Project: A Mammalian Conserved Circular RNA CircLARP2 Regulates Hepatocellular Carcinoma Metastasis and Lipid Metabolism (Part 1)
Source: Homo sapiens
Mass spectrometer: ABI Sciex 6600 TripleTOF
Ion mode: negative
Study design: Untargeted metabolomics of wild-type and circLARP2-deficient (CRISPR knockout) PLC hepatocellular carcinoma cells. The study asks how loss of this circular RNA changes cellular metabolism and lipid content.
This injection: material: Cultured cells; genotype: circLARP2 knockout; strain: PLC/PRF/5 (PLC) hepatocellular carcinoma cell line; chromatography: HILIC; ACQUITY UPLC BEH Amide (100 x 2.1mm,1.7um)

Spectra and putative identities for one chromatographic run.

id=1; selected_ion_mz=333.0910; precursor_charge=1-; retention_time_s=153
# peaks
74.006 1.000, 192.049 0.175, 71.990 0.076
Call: C16H18N2O4S, seen as [M-H]-. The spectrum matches Penicillin G, C(=O)(O)C1N2C(=O)C(N=C(O)Cc3ccccc3)C2SC1(C)C (MSI level 2). (Organic acids and derivatives > Carboxylic acids and derivatives).
Peak formulas, by exact mass: 71.990 = C2H2NS- | 74.006 = C2H4NS- | 192.049 = C10H10NOS-

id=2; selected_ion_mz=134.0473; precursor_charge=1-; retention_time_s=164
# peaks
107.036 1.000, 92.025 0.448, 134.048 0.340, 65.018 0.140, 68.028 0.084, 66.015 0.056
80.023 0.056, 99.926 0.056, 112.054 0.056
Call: Level 2: Adenine | C5H5N5 | [M-H]- | Nc1ncnc2[nH]cnc12. Class: Organoheterocyclic compounds / Imidazopyrimidines.
Peak formulas, by exact mass: 92.025 = C4H2N3- (loss of CH2N2) | 107.036 = C4H3N4- (loss of HCN) | 134.048 = precursor

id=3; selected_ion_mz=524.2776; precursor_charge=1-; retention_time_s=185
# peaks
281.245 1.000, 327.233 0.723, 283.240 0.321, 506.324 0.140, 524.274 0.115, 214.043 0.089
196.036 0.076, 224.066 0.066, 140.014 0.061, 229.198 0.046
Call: Level 3: LPE 22:6 | C27H44NO7P | [M-H]-. The chain is known only by its carbons and double bonds.
Peak formulas, by exact mass: 196.036 = C5H11NO5P- | 224.066 = C7H15NO5P- | 281.245 = C18H33O2- | 283.240 = C21H31- | 327.233 = C22H31O2- | 524.274 = precursor

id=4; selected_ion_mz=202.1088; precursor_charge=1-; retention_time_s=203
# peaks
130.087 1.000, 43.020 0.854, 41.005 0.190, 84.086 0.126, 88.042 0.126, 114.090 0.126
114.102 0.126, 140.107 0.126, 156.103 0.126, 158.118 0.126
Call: Composition C9H16NO4-; not identified further. Class: Carboxylic acids and derivatives.
Peak formulas, by exact mass: 43.020 = C2H3O- | 130.087 = C6H12NO2- (loss of C3H4O2) | 140.107 = C8H14NO- (loss of CH2O3) | 156.103 = C8H14NO2- (loss of CH2O2) | 158.118 = C8H16NO2- (loss of CO2)

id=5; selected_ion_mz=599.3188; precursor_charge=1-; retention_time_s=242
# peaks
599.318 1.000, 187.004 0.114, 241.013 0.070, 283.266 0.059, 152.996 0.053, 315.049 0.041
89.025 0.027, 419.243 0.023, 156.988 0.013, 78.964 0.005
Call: Fragments are those of a lysophosphatidylinositol. Mass fits LPI 18:0, C27H53O12P, as [M-H]-. Branching and the place of the chain on the backbone are not determined.
Peak formulas, by exact mass: 89.025 = C3H5O3- | 152.996 = C3H6O5P- | 599.318 = precursor

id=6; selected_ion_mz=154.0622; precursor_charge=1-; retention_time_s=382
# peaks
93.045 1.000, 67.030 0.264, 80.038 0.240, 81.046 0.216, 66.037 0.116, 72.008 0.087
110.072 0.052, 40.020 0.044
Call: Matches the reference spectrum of histidine. Formula C6H9N3O2, ion [M-H]-, structure NC(Cc1cnc[nH]1)C(=O)O. (Organic acids and derivatives > Carboxylic acids and derivatives).
Peak formulas, by exact mass: 67.030 = C3H3N2- (loss of C3H5NO2) | 72.008 = C2H2NO2- (loss of C4H6N2) | 81.046 = C4H5N2- (piece *Cc1cnc[nH]1) | 93.045 = C5H5N2- (loss of CH3NO2) | 110.072 = C5H8N3- (loss of CO2)

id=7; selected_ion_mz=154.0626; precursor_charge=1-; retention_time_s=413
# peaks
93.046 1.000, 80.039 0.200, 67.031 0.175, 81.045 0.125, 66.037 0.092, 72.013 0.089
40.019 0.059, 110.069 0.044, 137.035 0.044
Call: [M-H]- of histidine (C6H9N3O2); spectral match. NC(Cc1cnc[nH]1)C(=O)O A positional isomer or stereoisomer could give the same spectrum. Belongs to Organic acids and derivatives / Carboxylic acids and derivatives.
Peak formulas, by exact mass: 67.031 = C3H3N2- (loss of C3H5NO2) | 81.045 = C4H5N2- (piece *Cc1cnc[nH]1) | 93.046 = C5H5N2- (loss of CH3NO2) | 137.035 = C6H5N2O2- (loss of NH3)

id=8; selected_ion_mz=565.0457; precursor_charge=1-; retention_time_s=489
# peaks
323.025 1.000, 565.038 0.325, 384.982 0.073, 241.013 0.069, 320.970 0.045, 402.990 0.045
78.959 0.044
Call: Putatively Uridine diphosphate glucose (C15H24N2O17P2, [M-H]-): O=c1ccn(C2OC(COP(=O)(O)OP(=O)(O)OC3OC(CO)C(O)C(O)C3O)C(O)C2O)c(=O)[nH]1 No standard was run, so an isomer is possible. Compound class: Pyrimidine nucleotides.
Peak formulas, by exact mass: 78.959 = O3P- | 384.982 = C9H11N2O11P2-
